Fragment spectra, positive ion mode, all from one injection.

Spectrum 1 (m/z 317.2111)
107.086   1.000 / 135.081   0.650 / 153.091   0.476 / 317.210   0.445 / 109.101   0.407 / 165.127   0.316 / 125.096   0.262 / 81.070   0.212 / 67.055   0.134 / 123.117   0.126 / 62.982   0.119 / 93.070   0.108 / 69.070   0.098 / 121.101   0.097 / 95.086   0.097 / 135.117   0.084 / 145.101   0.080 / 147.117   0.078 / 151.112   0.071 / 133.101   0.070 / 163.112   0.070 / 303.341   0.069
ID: Composition C20H29O3+; not identified further. Confidence 1.00. RT = 12.0 min.
Peak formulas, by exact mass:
- 67.055 C5H7+
- 69.070 C5H9+
- 81.070 C6H9+
- 93.070 C7H9+
- 95.086 C7H11+
- 107.086 C8H11+
- 109.101 C8H13+
- 121.101 C9H13+ loss of C11H16O3
- 123.117 C9H15+ loss of C11H14O3
- 125.096 C8H13O+ loss of C12H16O2
- 133.101 C10H13+ loss of C10H16O3
- 135.081 C9H11O+ loss of C11H18O2
- 135.117 C10H15+ loss of C10H14O3
- 145.101 C11H13+ loss of C9H16O3
- 147.117 C11H15+ loss of C9H14O3
- 151.112 C10H15O+ loss of C10H14O2
- 153.091 C9H13O2+ loss of C11H16O
- 163.112 C11H15O+ loss of C9H14O2
- 165.127 C11H17O+ loss of C9H12O2
- 317.210 precursor

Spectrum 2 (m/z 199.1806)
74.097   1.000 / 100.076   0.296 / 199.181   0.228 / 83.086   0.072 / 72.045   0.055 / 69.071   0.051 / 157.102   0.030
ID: Ion C11H23N2O+, likely [M+H]+ of C11H22N2O; structure open. Likely class: Organic carbonic acids and derivatives. Confidence 0.96. RT = 11.9 min.
Possible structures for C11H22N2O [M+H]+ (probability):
- 3-cyclohexyl-1,1-diethylurea, CCN(CC)C(=O)NC1CCCCC1 (20%)
- something else (80%)
Peak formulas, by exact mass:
- 69.071 C5H9+ loss of C6H14N2O
- 72.045 C3H6NO+ loss of C8H17N
- 74.097 C4H12N+ loss of C7H11NO
- 83.086 C6H11+ loss of C5H12N2O
- 100.076 C5H10NO+ loss of C6H13N
- 199.181 precursor

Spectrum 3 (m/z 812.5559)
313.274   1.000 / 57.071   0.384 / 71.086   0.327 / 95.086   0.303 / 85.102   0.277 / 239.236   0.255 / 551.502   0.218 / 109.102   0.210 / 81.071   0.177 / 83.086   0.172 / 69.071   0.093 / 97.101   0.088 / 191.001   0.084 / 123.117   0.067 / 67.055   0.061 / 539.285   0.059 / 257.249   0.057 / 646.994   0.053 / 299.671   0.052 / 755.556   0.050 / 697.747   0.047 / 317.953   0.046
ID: Lipid: SQDG 16:0_16:0 (C41H78O12S, [M+NH4]+). RT = 12.2 min.
Peak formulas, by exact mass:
- 57.071 C4H9+
- 67.055 C5H7+
- 69.071 C5H9+
- 71.086 C5H11+
- 81.071 C6H9+
- 83.086 C6H11+
- 85.102 C6H13+
- 95.086 C7H11+
- 97.101 C7H13+
- 109.102 C8H13+
- 123.117 C9H15+
- 191.001 C6H7O5S+
- 257.249 C16H33O2+
- 313.274 C19H37O3+

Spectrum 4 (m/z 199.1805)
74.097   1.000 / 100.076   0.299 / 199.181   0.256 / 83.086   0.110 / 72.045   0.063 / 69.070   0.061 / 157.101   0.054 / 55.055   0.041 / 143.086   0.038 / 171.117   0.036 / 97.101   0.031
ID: Ion C11H23N2O+, likely [M+H]+ of C11H22N2O; structure open. Likely class: Organic carbonic acids and derivatives. Confidence 0.94. RT = 11.8 min.
Possible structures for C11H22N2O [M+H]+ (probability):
- 3-cyclohexyl-1,1-diethylurea, CCN(CC)C(=O)NC1CCCCC1 (20%)
- something else (80%)
Peak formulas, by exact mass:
- 55.055 C4H7+ loss of C7H16N2O
- 69.070 C5H9+ loss of C6H14N2O
- 72.045 C3H6NO+ loss of C8H17N
- 74.097 C4H12N+ loss of C7H11NO
- 83.086 C6H11+ loss of C5H12N2O
- 100.076 C5H10NO+ loss of C6H13N
- 199.181 precursor

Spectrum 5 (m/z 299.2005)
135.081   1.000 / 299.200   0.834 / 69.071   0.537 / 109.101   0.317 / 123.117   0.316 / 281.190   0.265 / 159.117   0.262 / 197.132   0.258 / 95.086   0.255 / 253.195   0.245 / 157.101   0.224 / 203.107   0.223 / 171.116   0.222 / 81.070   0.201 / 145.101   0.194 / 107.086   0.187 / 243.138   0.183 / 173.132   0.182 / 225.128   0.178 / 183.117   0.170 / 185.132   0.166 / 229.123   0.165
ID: Composition C20H27O2+; not identified further. Confidence 1.00. RT = 11.9 min.
Peak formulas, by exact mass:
- 69.071 C5H9+
- 81.070 C6H9+
- 95.086 C7H11+
- 107.086 C8H11+ loss of C12H16O2
- 109.101 C8H13+ loss of C12H14O2
- 123.117 C9H15+ loss of C11H12O2
- 135.081 C9H11O+ loss of C11H16O
- 145.101 C11H13+ loss of C9H14O2
- 157.101 C12H13+ loss of C8H14O2
- 159.117 C12H15+ loss of C8H12O2
- 171.116 C13H15+ loss of C7H12O2
- 173.132 C13H17+ loss of C7H10O2
- 183.117 C14H15+ loss of C6H12O2
- 185.132 C14H17+ loss of C6H10O2
- 197.132 C15H17+ loss of C5H10O2
- 203.107 C13H15O2+ loss of C7H12
- 225.128 C16H17O+ loss of C4H10O
- 229.123 C15H17O2+ loss of C5H10
- 243.138 C16H19O2+ loss of C4H8
- 281.190 C20H25O+ loss of H2O
- 299.200 precursor

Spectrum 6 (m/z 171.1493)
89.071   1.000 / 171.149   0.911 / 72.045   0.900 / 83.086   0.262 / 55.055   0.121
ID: Ion C9H19N2O+, likely [M+H]+ of C9H18N2O; structure open. Confidence 0.90. RT = 12.0 min.
Possible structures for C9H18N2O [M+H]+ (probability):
- 3-Cyclohexyl-1,1-dimethylurea, CN(C)C(=O)NC1CCCCC1 (28%)
- something else (72%)
Peak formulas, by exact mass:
- 55.055 C4H7+ loss of C5H12N2O
- 72.045 C3H6NO+ loss of C6H13N
- 83.086 C6H11+ loss of C3H8N2O
- 89.071 C3H9N2O+ loss of C6H10
- 171.149 precursor

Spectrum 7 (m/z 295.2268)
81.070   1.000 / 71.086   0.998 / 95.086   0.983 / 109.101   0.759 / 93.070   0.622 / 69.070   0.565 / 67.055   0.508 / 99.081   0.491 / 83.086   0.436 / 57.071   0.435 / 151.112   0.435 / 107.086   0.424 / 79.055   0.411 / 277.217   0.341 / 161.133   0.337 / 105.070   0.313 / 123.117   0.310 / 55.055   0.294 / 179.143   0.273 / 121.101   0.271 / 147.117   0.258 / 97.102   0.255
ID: Composition C18H31O3+; not identified further. Confidence 1.00. RT = 11.9 min.
Peak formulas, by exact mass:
- 55.055 C4H7+
- 57.071 C4H9+
- 67.055 C5H7+
- 69.070 C5H9+
- 71.086 C5H11+
- 79.055 C6H7+
- 81.070 C6H9+
- 83.086 C6H11+
- 93.070 C7H9+
- 95.086 C7H11+
- 97.102 C7H13+ loss of C11H18O3
- 99.081 C6H11O+ loss of C12H20O2
- 105.070 C8H9+ loss of C10H22O3
- 107.086 C8H11+ loss of C10H20O3
- 109.101 C8H13+ loss of C10H18O3
- 121.101 C9H13+ loss of C9H18O3
- 123.117 C9H15+ loss of C9H16O3
- 147.117 C11H15+ loss of C7H16O3
- 151.112 C10H15O+ loss of C8H16O2
- 161.133 C12H17+ loss of C6H14O3
- 179.143 C12H19O+ loss of C6H12O2
- 277.217 C18H29O2+ loss of H2O

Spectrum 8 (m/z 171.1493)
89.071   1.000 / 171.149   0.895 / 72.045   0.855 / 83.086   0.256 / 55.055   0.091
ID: Ion C9H19N2O+, likely [M+H]+ of C9H18N2O; structure open. Confidence 0.90. RT = 12.1 min.
Possible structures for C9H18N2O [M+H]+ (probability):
- 3-Cyclohexyl-1,1-dimethylurea, CN(C)C(=O)NC1CCCCC1 (28%)
- something else (72%)
Peak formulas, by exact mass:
- 55.055 C4H7+ loss of C5H12N2O
- 72.045 C3H6NO+ loss of C6H13N
- 83.086 C6H11+ loss of C3H8N2O
- 89.071 C3H9N2O+ loss of C6H10
- 171.149 precursor

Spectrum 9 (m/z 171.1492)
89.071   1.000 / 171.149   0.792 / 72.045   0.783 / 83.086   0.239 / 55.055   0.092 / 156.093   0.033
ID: Ion C9H19N2O+, likely [M+H]+ of C9H18N2O; structure open. Confidence 0.90. RT = 11.9 min.
Possible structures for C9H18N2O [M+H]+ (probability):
- 3-Cyclohexyl-1,1-dimethylurea, CN(C)C(=O)NC1CCCCC1 (28%)
- something else (72%)
Peak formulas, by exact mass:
- 55.055 C4H7+ loss of C5H12N2O
- 72.045 C3H6NO+ loss of C6H13N
- 83.086 C6H11+ loss of C3H8N2O
- 89.071 C3H9N2O+ loss of C6H10
- 171.149 precursor

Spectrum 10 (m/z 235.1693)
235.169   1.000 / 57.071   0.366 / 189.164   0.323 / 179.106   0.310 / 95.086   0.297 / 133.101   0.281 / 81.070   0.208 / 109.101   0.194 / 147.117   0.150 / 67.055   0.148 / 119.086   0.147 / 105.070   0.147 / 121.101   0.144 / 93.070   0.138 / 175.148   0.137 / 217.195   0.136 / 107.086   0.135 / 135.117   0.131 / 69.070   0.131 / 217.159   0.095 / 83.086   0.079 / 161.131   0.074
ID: Ion C15H23O2+, likely [M+H]+ of C15H22O2; structure open. Confidence 0.95. RT = 12.0 min.
Possible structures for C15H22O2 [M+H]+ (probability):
- 3,5-Ditert-butyl-4-hydroxybenzaldehyde, CC(C)(C)c1cc(C=O)cc(C(C)(C)C)c1O (11%)
- 3,5-Di-tert-butylsalicylaldehyde, CC(C)(C)c1cc(C=O)c(O)c(C(C)(C)C)c1 (11%)
- 3,5-Di-tert-butylbenzoic acid, CC(C)(C)c1cc(C(=O)O)cc(C(C)(C)C)c1 (4%)
- something else (74%)
Peak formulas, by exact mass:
- 57.071 C4H9+ loss of C11H14O2
- 67.055 C5H7+ loss of C10H16O2
- 69.070 C5H9+ loss of C10H14O2
- 81.070 C6H9+ loss of C9H14O2
- 83.086 C6H11+ loss of C9H12O2
- 93.070 C7H9+ loss of C8H14O2
- 95.086 C7H11+ loss of C8H12O2
- 105.070 C8H9+ loss of C7H14O2
- 107.086 C8H11+ loss of C7H12O2
- 109.101 C8H13+ loss of C7H10O2
- 119.086 C9H11+ loss of C6H12O2
- 121.101 C9H13+ loss of C6H10O2
- 133.101 C10H13+ loss of C5H10O2
- 135.117 C10H15+ loss of C5H8O2
- 147.117 C11H15+ loss of C4H8O2
- 175.148 C13H19+ loss of C2H4O2
- 179.106 C11H15O2+ loss of C4H8
- 189.164 C14H21+ loss of CH2O2
- 217.159 C15H21O+ loss of H2O
- 235.169 precursor

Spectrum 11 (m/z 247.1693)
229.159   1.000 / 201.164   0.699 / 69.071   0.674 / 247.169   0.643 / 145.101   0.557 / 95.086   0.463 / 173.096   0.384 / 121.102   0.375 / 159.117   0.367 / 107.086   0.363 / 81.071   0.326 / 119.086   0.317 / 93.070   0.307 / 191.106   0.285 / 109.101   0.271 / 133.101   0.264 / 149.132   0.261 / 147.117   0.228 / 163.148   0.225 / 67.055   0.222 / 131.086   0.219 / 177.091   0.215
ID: Composition C16H23O2+; not identified further. Confidence 0.99. RT = 11.9 min.
Peak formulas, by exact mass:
- 67.055 C5H7+ loss of C11H16O2
- 69.071 C5H9+ loss of C11H14O2
- 81.071 C6H9+ loss of C10H14O2
- 93.070 C7H9+ loss of C9H14O2
- 95.086 C7H11+ loss of C9H12O2
- 107.086 C8H11+ loss of C8H12O2
- 109.101 C8H13+ loss of C8H10O2
- 119.086 C9H11+ loss of C7H12O2
- 121.102 C9H13+ loss of C7H10O2
- 131.086 C10H11+ loss of C6H12O2
- 133.101 C10H13+ loss of C6H10O2
- 145.101 C11H13+ loss of C5H10O2
- 147.117 C11H15+ loss of C5H8O2
- 149.132 C11H17+ loss of C5H6O2
- 159.117 C12H15+ loss of C4H8O2
- 163.148 C12H19+ loss of C4H4O2
- 173.096 C12H13O+ loss of C4H10O
- 177.091 C11H13O2+ loss of C5H10
- 191.106 C12H15O2+ loss of C4H8
- 201.164 C15H21+ loss of CH2O2
- 229.159 C16H21O+ loss of H2O
- 247.169 precursor

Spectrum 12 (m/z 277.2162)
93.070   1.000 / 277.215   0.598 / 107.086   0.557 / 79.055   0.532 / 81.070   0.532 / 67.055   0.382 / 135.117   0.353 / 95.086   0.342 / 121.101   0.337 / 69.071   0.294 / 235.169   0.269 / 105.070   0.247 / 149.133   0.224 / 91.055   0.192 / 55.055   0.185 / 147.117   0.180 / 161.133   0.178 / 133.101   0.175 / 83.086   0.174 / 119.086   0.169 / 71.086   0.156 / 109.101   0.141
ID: Composition C18H29O2+; not identified further. Confidence 1.00. RT = 11.8 min.
Peak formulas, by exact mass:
- 55.055 C4H7+
- 67.055 C5H7+
- 69.071 C5H9+
- 71.086 C5H11+
- 79.055 C6H7+ loss of C12H22O2
- 81.070 C6H9+ loss of C12H20O2
- 83.086 C6H11+ loss of C12H18O2
- 91.055 C7H7+ loss of C11H22O2
- 93.070 C7H9+ loss of C11H20O2
- 95.086 C7H11+ loss of C11H18O2
- 105.070 C8H9+ loss of C10H20O2
- 107.086 C8H11+ loss of C10H18O2
- 109.101 C8H13+ loss of C10H16O2
- 119.086 C9H11+ loss of C9H18O2
- 121.101 C9H13+ loss of C9H16O2
- 133.101 C10H13+ loss of C8H16O2
- 135.117 C10H15+ loss of C8H14O2
- 147.117 C11H15+ loss of C7H14O2
- 149.133 C11H17+ loss of C7H12O2
- 161.133 C12H17+ loss of C6H12O2
- 235.169 C15H23O2+ loss of C3H6
- 277.215 precursor

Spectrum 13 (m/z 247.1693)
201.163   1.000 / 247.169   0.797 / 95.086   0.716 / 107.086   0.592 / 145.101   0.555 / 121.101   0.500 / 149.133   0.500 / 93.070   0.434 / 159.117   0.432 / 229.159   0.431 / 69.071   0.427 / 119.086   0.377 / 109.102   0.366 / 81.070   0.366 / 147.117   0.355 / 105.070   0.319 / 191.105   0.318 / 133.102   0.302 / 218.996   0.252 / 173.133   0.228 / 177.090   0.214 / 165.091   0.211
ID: Composition C16H23O2+; not identified further. Confidence 1.00. RT = 11.8 min.
Peak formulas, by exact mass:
- 69.071 C5H9+ loss of C11H14O2
- 81.070 C6H9+ loss of C10H14O2
- 93.070 C7H9+ loss of C9H14O2
- 95.086 C7H11+ loss of C9H12O2
- 105.070 C8H9+ loss of C8H14O2
- 107.086 C8H11+ loss of C8H12O2
- 109.102 C8H13+ loss of C8H10O2
- 119.086 C9H11+ loss of C7H12O2
- 121.101 C9H13+ loss of C7H10O2
- 133.102 C10H13+ loss of C6H10O2
- 145.101 C11H13+ loss of C5H10O2
- 147.117 C11H15+ loss of C5H8O2
- 149.133 C11H17+ loss of C5H6O2
- 159.117 C12H15+ loss of C4H8O2
- 165.091 C10H13O2+ loss of C6H10
- 173.133 C13H17+ loss of C3H6O2
- 201.163 C15H21+ loss of CH2O2
- 229.159 C16H21O+ loss of H2O
- 247.169 precursor

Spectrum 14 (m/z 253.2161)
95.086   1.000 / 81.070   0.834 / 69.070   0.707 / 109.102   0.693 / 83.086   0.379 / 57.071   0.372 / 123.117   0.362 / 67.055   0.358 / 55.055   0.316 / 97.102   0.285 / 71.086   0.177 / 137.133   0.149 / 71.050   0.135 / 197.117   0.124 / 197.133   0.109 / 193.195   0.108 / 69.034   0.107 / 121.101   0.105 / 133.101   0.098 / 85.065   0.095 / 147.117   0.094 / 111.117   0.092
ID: Composition C16H29O2+; not identified further. Likely class: Fatty Acyls. Confidence 1.00. RT = 11.9 min.
Peak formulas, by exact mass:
- 55.055 C4H7+ loss of C12H22O2
- 57.071 C4H9+ loss of C12H20O2
- 67.055 C5H7+ loss of C11H22O2
- 69.034 C4H5O+ loss of C12H24O
- 69.070 C5H9+ loss of C11H20O2
- 71.050 C4H7O+ loss of C12H22O
- 71.086 C5H11+ loss of C11H18O2
- 81.070 C6H9+ loss of C10H20O2
- 83.086 C6H11+ loss of C10H18O2
- 85.065 C5H9O+ loss of C11H20O
- 95.086 C7H11+ loss of C9H18O2
- 97.102 C7H13+ loss of C9H16O2
- 109.102 C8H13+ loss of C8H16O2
- 111.117 C8H15+ loss of C8H14O2
- 121.101 C9H13+ loss of C7H16O2
- 123.117 C9H15+ loss of C7H14O2
- 133.101 C10H13+ loss of C6H16O2
- 137.133 C10H17+ loss of C6H12O2
- 193.195 C14H25+ loss of C2H4O2

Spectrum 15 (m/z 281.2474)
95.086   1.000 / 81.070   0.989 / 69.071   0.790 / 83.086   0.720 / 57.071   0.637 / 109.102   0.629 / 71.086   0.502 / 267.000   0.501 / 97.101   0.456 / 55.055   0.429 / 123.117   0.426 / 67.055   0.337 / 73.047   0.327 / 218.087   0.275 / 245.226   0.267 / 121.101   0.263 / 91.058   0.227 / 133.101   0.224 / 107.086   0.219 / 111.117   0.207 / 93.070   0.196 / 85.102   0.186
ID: Composition C18H33O2+; not identified further. Likely class: Fatty Acyls. Confidence 1.00. RT = 11.8 min.
Peak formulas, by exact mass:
- 55.055 C4H7+
- 57.071 C4H9+
- 67.055 C5H7+
- 69.071 C5H9+
- 71.086 C5H11+
- 81.070 C6H9+
- 83.086 C6H11+ loss of C12H22O2
- 85.102 C6H13+ loss of C12H20O2
- 93.070 C7H9+ loss of C11H24O2
- 95.086 C7H11+ loss of C11H22O2
- 97.101 C7H13+ loss of C11H20O2
- 107.086 C8H11+ loss of C10H22O2
- 109.102 C8H13+ loss of C10H20O2
- 111.117 C8H15+ loss of C10H18O2
- 121.101 C9H13+ loss of C9H20O2
- 123.117 C9H15+ loss of C9H18O2
- 133.101 C10H13+ loss of C8H20O2
- 245.226 C18H29+ loss of 2 H2O

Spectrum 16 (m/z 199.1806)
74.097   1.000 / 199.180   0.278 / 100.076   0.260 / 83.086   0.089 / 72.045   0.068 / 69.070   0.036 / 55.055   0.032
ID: Ion C11H23N2O+, likely [M+H]+ of C11H22N2O; structure open. Likely class: Organic carbonic acids and derivatives. Confidence 0.96. RT = 12.0 min.
Possible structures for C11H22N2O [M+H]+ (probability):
- 3-cyclohexyl-1,1-diethylurea, CCN(CC)C(=O)NC1CCCCC1 (20%)
- something else (80%)
Peak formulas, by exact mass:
- 72.045 C3H6NO+ loss of C8H17N
- 74.097 C4H12N+ loss of C7H11NO
- 83.086 C6H11+ loss of C5H12N2O
- 100.076 C5H10NO+ loss of C6H13N
- 199.180 precursor

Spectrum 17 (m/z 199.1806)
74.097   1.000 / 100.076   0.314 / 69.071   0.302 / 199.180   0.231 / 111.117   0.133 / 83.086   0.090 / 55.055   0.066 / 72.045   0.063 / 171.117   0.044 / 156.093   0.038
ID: Ion C11H23N2O+, likely [M+H]+ of C11H22N2O; structure open. Likely class: Organic carbonic acids and derivatives. Confidence 0.94. RT = 12.2 min.
Possible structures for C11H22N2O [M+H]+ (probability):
- 3-cyclohexyl-1,1-diethylurea, CCN(CC)C(=O)NC1CCCCC1 (19%)
- something else (81%)
Peak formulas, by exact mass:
- 55.055 C4H7+ loss of C7H16N2O
- 69.071 C5H9+ loss of C6H14N2O
- 72.045 C3H6NO+ loss of C8H17N
- 74.097 C4H12N+ loss of C7H11NO
- 83.086 C6H11+ loss of C5H12N2O
- 100.076 C5H10NO+ loss of C6H13N
- 111.117 C8H15+ loss of C3H8N2O
- 199.180 precursor

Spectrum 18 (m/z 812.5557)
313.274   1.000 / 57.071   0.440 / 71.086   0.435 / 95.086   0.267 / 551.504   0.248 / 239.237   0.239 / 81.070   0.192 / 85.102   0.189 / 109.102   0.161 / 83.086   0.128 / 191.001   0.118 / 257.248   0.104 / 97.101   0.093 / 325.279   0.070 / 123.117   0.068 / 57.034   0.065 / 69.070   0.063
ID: Head-group and chain ions give sulfoquinovosyldiacylglycerol: SQDG 16:0_16:0, C41H78O12S, [M+NH4]+. RT = 12.1 min.
Peak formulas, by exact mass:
- 57.034 C3H5O+
- 57.071 C4H9+
- 69.070 C5H9+
- 71.086 C5H11+
- 81.070 C6H9+
- 83.086 C6H11+
- 85.102 C6H13+
- 95.086 C7H11+
- 97.101 C7H13+
- 109.102 C8H13+
- 123.117 C9H15+
- 191.001 C6H7O5S+
- 239.237 C16H31O+
- 257.248 C16H33O2+
- 313.274 C19H37O3+
- 551.504 C35H67O4+

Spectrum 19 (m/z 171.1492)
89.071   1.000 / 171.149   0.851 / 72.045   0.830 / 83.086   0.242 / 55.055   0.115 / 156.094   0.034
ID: Ion C9H19N2O+, likely [M+H]+ of C9H18N2O; structure open. Confidence 0.90. RT = 11.8 min.
Possible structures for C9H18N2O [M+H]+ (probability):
- 3-Cyclohexyl-1,1-dimethylurea, CN(C)C(=O)NC1CCCCC1 (28%)
- something else (72%)
Peak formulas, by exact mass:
- 55.055 C4H7+ loss of C5H12N2O
- 72.045 C3H6NO+ loss of C6H13N
- 83.086 C6H11+ loss of C3H8N2O
- 89.071 C3H9N2O+ loss of C6H10
- 171.149 precursor

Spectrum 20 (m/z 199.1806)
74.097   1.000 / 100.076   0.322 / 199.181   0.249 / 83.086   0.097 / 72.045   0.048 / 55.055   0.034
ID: Ion C11H23N2O+, likely [M+H]+ of C11H22N2O; structure open. Likely class: Organic carbonic acids and derivatives. Confidence 0.96. RT = 12.1 min.
Possible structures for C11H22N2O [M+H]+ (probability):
- 3-cyclohexyl-1,1-diethylurea, CCN(CC)C(=O)NC1CCCCC1 (20%)
- something else (80%)
Peak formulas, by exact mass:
- 72.045 C3H6NO+ loss of C8H17N
- 74.097 C4H12N+ loss of C7H11NO
- 83.086 C6H11+ loss of C5H12N2O
- 100.076 C5H10NO+ loss of C6H13N
- 199.181 precursor

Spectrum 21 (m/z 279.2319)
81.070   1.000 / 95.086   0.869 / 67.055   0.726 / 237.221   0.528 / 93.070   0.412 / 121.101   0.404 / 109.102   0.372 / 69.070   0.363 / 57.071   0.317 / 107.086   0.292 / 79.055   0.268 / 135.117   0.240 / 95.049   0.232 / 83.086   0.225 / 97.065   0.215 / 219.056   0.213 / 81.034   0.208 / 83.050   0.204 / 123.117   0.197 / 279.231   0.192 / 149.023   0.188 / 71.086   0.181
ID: Composition C18H31O2+; not identified further. Likely class: Fatty Acyls. Confidence 1.00. RT = 12.2 min.
Peak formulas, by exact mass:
- 57.071 C4H9+
- 67.055 C5H7+
- 69.070 C5H9+
- 71.086 C5H11+
- 79.055 C6H7+
- 81.034 C5H5O+ loss of C13H26O
- 81.070 C6H9+ loss of C12H22O2
- 83.050 C5H7O+ loss of C13H24O
- 83.086 C6H11+ loss of C12H20O2
- 93.070 C7H9+ loss of C11H22O2
- 95.049 C6H7O+ loss of C12H24O
- 95.086 C7H11+ loss of C11H20O2
- 97.065 C6H9O+ loss of C12H22O
- 107.086 C8H11+ loss of C10H20O2
- 109.102 C8H13+ loss of C10H18O2
- 121.101 C9H13+ loss of C9H18O2
- 123.117 C9H15+ loss of C9H16O2
- 135.117 C10H15+ loss of C8H16O2
- 237.221 C16H29O+ loss of C2H2O
- 279.231 precursor

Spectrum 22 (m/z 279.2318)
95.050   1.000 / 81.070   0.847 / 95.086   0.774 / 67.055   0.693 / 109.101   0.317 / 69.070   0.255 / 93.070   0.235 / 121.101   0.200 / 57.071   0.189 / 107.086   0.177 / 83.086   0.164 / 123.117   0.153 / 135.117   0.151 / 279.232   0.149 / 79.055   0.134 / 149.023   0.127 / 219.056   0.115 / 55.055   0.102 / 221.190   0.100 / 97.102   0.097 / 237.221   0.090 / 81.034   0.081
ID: Composition C18H31O2+; not identified further. Likely class: Fatty Acyls. Confidence 1.00. RT = 12.1 min.
Peak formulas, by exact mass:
- 55.055 C4H7+
- 57.071 C4H9+
- 67.055 C5H7+
- 69.070 C5H9+
- 79.055 C6H7+
- 81.034 C5H5O+ loss of C13H26O
- 81.070 C6H9+ loss of C12H22O2
- 83.086 C6H11+ loss of C12H20O2
- 93.070 C7H9+ loss of C11H22O2
- 95.050 C6H7O+ loss of C12H24O
- 95.086 C7H11+ loss of C11H20O2
- 97.102 C7H13+ loss of C11H18O2
- 107.086 C8H11+ loss of C10H20O2
- 109.101 C8H13+ loss of C10H18O2
- 121.101 C9H13+ loss of C9H18O2
- 123.117 C9H15+ loss of C9H16O2
- 135.117 C10H15+ loss of C8H16O2
- 221.190 C15H25O+ loss of C3H6O
- 237.221 C16H29O+ loss of C2H2O
- 279.232 precursor

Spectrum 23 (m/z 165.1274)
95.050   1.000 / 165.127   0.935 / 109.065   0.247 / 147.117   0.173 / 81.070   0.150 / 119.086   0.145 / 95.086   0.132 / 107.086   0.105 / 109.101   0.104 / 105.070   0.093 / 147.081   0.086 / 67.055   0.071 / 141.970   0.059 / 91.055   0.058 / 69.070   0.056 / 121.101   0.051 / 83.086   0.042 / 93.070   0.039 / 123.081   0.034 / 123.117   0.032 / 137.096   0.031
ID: Composition C11H17O+; not identified further. Confidence 1.00. RT = 11.9 min.
Peak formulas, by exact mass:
- 67.055 C5H7+ loss of C6H10O
- 69.070 C5H9+ loss of C6H8O
- 81.070 C6H9+ loss of C5H8O
- 83.086 C6H11+ loss of C5H6O
- 91.055 C7H7+ loss of C4H10O
- 95.050 C6H7O+ loss of C5H10
- 95.086 C7H11+ loss of C4H6O
- 105.070 C8H9+ loss of C3H8O
- 107.086 C8H11+ loss of C3H6O
- 109.065 C7H9O+ loss of C4H8
- 109.101 C8H13+ loss of C3H4O
- 119.086 C9H11+ loss of C2H6O
- 121.101 C9H13+ loss of C2H4O
- 147.117 C11H15+ loss of H2O
- 165.127 precursor

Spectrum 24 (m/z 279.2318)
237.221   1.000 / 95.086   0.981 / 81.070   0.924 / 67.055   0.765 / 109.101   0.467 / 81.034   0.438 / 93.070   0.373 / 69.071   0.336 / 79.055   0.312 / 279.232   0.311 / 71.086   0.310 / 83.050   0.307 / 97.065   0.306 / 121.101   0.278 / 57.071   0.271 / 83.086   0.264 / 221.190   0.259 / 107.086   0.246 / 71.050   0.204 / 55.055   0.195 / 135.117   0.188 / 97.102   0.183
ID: Composition C18H31O2+; not identified further. Confidence 1.00. RT = 11.9 min.
Peak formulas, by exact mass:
- 55.055 C4H7+
- 57.071 C4H9+
- 67.055 C5H7+
- 69.071 C5H9+
- 71.050 C4H7O+
- 71.086 C5H11+
- 79.055 C6H7+
- 81.034 C5H5O+ loss of C13H26O
- 81.070 C6H9+ loss of C12H22O2
- 83.050 C5H7O+ loss of C13H24O
- 83.086 C6H11+ loss of C12H20O2
- 93.070 C7H9+ loss of C11H22O2
- 95.086 C7H11+ loss of C11H20O2
- 97.065 C6H9O+ loss of C12H22O
- 97.102 C7H13+ loss of C11H18O2
- 107.086 C8H11+ loss of C10H20O2
- 109.101 C8H13+ loss of C10H18O2
- 121.101 C9H13+ loss of C9H18O2
- 135.117 C10H15+ loss of C8H16O2
- 221.190 C15H25O+ loss of C3H6O
- 237.221 C16H29O+ loss of C2H2O
- 279.232 precursor

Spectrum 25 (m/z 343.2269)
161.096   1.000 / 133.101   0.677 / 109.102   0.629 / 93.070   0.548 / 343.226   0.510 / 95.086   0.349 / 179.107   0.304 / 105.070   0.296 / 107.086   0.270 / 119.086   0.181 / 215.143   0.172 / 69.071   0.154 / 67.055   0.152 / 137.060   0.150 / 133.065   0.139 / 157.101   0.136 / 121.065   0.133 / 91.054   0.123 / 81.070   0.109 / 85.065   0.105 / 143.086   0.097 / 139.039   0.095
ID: Composition C22H31O3+; not identified further. Confidence 1.00. RT = 12.0 min.
Peak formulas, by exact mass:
- 67.055 C5H7+
- 69.071 C5H9+
- 81.070 C6H9+
- 85.065 C5H9O+
- 91.054 C7H7+
- 93.070 C7H9+
- 95.086 C7H11+
- 105.070 C8H9+
- 107.086 C8H11+
- 109.102 C8H13+
- 119.086 C9H11+
- 121.065 C8H9O+
- 133.065 C9H9O+
- 133.101 C10H13+
- 137.060 C8H9O2+
- 139.039 C7H7O3+
- 143.086 C11H11+
- 157.101 C12H13+ loss of C10H18O3
- 161.096 C11H13O+ loss of C11H18O2
- 179.107 C11H15O2+ loss of C11H16O
- 343.226 precursor

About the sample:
Sample origin: Chlorogloeopsis fritschii PCC 6912
Acquired on: Q Exactive HF
Study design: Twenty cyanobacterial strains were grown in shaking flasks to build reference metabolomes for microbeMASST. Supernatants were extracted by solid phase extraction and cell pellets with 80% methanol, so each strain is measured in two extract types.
Extract: solid phase extraction
Material: culture supernatant
Setting: shaking flask culture
Study: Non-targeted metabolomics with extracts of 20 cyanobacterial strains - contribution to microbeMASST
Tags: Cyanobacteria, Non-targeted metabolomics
